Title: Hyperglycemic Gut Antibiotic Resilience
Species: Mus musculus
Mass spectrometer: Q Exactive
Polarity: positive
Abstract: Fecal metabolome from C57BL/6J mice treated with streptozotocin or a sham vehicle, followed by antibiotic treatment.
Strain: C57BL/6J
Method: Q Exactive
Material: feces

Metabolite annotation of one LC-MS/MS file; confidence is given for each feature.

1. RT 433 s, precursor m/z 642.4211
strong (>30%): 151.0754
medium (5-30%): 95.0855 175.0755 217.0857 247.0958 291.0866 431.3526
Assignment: Ion C34H60NO10+, likely [M+NH4]+ of C34H56O10; structure open. Likely class: Prenol lipids.
Assigned peaks: 95.0855: C7H11+; 151.0754: C9H11O2+; 175.0755: C11H11O2+; 217.0857: C13H13O3+; 247.0958: C14H15O4+; 291.0866: C15H15O6+; 431.3526: C28H47O3+

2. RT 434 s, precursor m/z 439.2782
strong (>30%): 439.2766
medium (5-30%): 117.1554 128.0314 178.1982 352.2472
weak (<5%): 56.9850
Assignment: Ion C21H40N2NaO6+, likely [M+Na]+ of C21H40N2O6; structure open. Another ion of the same compound would help confirm this.
Assigned peaks: 128.0314: C3H7NNaO3+; 439.2766: precursor

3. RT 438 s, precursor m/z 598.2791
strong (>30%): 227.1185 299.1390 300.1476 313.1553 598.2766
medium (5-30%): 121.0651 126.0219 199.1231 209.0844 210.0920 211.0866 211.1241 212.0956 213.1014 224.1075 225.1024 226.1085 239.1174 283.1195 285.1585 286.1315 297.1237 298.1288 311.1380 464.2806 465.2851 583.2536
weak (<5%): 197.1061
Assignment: No annotation.

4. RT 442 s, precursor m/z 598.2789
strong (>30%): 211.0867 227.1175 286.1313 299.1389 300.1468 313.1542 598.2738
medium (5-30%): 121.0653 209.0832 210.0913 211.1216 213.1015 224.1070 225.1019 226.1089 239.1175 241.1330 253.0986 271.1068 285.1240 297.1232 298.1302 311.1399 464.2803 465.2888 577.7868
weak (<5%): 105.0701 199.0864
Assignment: Not annotated.

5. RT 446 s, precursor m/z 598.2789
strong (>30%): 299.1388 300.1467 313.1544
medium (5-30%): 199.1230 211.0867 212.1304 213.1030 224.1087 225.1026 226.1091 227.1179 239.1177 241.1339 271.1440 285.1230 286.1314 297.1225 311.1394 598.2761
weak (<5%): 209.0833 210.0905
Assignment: Unassigned.
